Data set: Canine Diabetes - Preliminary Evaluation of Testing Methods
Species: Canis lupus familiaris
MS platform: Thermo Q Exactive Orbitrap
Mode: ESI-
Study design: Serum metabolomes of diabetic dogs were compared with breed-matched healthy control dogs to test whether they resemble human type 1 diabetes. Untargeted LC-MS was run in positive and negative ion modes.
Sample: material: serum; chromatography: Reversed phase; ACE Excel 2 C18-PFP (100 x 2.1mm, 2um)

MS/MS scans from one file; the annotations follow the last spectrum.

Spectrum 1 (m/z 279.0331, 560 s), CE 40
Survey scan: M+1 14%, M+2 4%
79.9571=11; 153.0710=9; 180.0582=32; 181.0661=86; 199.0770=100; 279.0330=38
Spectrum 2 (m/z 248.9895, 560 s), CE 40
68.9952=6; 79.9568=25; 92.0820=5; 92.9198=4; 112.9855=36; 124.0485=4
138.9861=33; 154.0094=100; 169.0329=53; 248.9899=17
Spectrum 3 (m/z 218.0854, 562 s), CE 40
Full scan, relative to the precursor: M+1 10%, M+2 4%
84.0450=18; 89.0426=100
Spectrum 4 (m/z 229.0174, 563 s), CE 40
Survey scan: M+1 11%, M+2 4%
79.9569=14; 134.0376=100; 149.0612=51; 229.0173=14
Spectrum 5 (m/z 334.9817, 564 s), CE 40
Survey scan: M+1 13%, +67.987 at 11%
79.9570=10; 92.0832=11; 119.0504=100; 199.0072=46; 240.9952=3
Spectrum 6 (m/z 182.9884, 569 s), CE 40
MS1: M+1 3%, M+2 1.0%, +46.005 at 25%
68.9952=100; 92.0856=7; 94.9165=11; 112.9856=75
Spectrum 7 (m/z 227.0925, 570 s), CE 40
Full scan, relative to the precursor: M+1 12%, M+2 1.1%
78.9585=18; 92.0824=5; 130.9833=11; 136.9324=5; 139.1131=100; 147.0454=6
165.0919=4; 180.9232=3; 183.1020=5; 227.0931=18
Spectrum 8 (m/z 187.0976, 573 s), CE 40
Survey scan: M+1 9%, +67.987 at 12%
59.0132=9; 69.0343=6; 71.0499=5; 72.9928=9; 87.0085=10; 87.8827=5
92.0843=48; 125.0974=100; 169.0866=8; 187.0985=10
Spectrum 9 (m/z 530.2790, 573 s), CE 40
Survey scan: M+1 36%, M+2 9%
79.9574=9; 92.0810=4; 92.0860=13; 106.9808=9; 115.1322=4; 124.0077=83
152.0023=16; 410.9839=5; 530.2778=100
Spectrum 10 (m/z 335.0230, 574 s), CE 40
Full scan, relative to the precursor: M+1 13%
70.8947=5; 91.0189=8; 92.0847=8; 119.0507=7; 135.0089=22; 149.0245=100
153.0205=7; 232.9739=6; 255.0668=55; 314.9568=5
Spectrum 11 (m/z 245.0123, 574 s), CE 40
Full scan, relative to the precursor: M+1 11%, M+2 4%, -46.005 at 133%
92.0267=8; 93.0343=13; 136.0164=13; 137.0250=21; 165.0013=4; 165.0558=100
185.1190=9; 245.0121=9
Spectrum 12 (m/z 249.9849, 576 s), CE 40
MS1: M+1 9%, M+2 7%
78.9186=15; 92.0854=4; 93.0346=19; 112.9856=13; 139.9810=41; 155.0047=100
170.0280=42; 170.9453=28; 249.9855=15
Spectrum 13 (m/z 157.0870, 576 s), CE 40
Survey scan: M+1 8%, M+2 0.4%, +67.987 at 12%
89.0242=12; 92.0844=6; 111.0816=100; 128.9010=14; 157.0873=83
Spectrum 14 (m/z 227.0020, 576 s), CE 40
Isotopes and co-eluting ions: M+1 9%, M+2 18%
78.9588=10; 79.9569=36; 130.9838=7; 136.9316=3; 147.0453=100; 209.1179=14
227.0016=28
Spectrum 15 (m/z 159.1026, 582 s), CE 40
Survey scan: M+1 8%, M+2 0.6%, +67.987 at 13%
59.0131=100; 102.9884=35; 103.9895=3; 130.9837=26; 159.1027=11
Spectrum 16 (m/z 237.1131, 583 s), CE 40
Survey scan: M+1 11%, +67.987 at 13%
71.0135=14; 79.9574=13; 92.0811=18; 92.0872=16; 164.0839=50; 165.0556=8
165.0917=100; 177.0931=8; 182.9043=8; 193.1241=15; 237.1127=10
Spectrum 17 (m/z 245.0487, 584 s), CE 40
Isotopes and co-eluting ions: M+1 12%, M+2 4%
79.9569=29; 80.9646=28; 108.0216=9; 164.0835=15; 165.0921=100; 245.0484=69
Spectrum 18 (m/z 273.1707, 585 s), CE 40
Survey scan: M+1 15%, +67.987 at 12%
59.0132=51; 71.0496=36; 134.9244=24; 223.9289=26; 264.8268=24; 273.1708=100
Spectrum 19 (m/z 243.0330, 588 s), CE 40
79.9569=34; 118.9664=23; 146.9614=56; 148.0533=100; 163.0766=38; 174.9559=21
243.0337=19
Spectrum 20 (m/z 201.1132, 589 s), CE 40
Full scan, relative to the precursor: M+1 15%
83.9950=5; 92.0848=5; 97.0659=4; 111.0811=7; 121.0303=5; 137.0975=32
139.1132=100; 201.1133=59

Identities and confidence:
1 (279.0331): Likely formula C13H12O5S ([M-H]-, ion C13H11O5S-). Class: Organic sulfuric acids and derivatives.
Candidates for C13H12O5S [M-H]-, with the chance of each: O=S(=O)(O)Oc1ccc(C(O)c2ccccc2)cc1 (in silico) (17%) | other (83%)
2 (248.9895): Likely formula C8H10O5S2 ([M-H]-, ion C8H9O5S2-).
3 (218.0854): Likely formula C9H17NO3S ([M-H]-, ion C9H16NO3S-). Class: Carboxylic acids and derivatives.
4 (229.0174): Likely formula C9H10O5S ([M-H]-, ion C9H9O5S-). Class: Organic sulfuric acids and derivatives.
Candidates for C9H10O5S [M-H]-, with the chance of each: 4-vinylguaiacol sulfate, C=Cc1ccc(OS(=O)(=O)O)c(OC)c1 (49%) | other (51%)
5 (334.9817): Unknown.
6 (182.9884): Composition C3HF6O2-; not identified further.
7 (227.0925): Likely formula C11H16O5 ([M-H]-, ion C11H15O5-).
8 (187.0976): Likely formula C9H16O4 ([M-H]-, ion C9H15O4-).
Candidates for C9H16O4 [M-H]-, with the chance of each: CCCCCC(=O)CC(O)C(=O)O (in silico) (15%) | Azelaic acid, O=C(O)CCCCCCCC(=O)O (12%) | other (73%)
9 (530.2790): Likely formula C26H45NO8S ([M-H]-, ion C26H44NO8S-). Class: Steroids and steroid derivatives.
Candidates for C26H45NO8S [M-H]-, with the chance of each: CC(CCC(=O)NCCS(=O)(=O)O)C1CCC2C3C(O)CC4C(O)C(O)CCC4(C)C3CC(O)C12C (11%) | CC(CC(O)C(=O)NCCS(=O)(=O)O)C1CC(O)C2C3C(O)CC4CC(O)CCC4(C)C3CCC12C (4%) | CC(CCC(=O)NCCS(=O)(=O)O)C1CCC2(O)C3C(O)CC4CC(O)CC(O)C4(C)C3CCC12C (3%) | CC(CCC(=O)NCCS(=O)(=O)O)C1CCC2C3C(O)C(O)C4CC(O)CCC4(C)C3CC(O)C12C (in silico) (3%) | other (79%)
10 (335.0230): Likely formula C15H12O7S ([M-H]-, ion C15H11O7S-).
Candidates for C15H12O7S [M-H]-, with the chance of each: O=C1c2ccc(O)cc2OCC1c1ccc(OS(=O)(=O)O)cc1 (in silico) (12%) | O=C1c2ccc(OS(=O)(=O)O)cc2OCC1c1ccc(O)cc1 (in silico) (4%) | other (84%)
11 (245.0123): Fragment formulas: 165.0558 C9H9O3-, 137.0250 C7H5O3-, 93.0343 C6H5O-. Composition C9H9O6S-; not identified further.
12 (249.9849): Main product ions: 170.0280 C7H8NO2S-, 93.0346 C6H5O-. Likely formula C7H9NO5S2 ([M-H]-, ion C7H8NO5S2-).
13 (157.0870): Composition C8H13O3-; not identified further.
14 (227.0020): Composition C9H7O5S-; not identified further. Another ion of the same compound would help confirm this.
15 (159.1026): Composition C8H15O3-; not identified further.
16 (237.1131): Assigned ions: 193.1241 C12H17O2-, 165.0917 C10H13O2-. Likely formula C13H18O4 ([M-H]-, ion C13H17O4-).
Candidates for C13H18O4 [M-H]-, with the chance of each: 2-(3-tert-butyl-4-hydroxyphenoxy)propanoic acid, CC(Oc1ccc(O)c(C(C)(C)C)c1)C(=O)O (39%) | other (61%)
17 (245.0487): Likely formula C10H14O5S ([M-H]-, ion C10H13O5S-).
Candidates for C10H14O5S [M-H]-, with the chance of each: (3-tert-butyl-4-hydroxyphenyl) hydrogen sulfate, CC(C)(C)c1cc(OS(=O)(=O)O)ccc1O (41%) | (2-tert-butyl-4-hydroxyphenyl) hydrogen sulfate, CC(C)(C)c1cc(O)ccc1OS(=O)(=O)O (in silico) (6%) | other (53%)
18 (273.1707): Peaks explained: 71.0496 C4H7O-, 59.0132 C2H3O2-. Composition C14H25O5-; not identified further.
19 (243.0330): Likely formula C10H12O5S ([M-H]-, ion C10H11O5S-). Class: Organic sulfuric acids and derivatives.
Candidates for C10H12O5S [M-H]-, with the chance of each: eugenol sulfate, C=CCc1ccc(OS(=O)(=O)O)c(OC)c1 (40%) | other (60%)
20 (201.1132): Peaks explained: 139.1132 C9H15O-, 137.0975 C9H13O-, 121.0303 C7H5O2-, 111.0811 C7H11O-, 97.0659 C6H9O-. Likely formula C10H18O4 ([M-H]-, ion C10H17O4-).
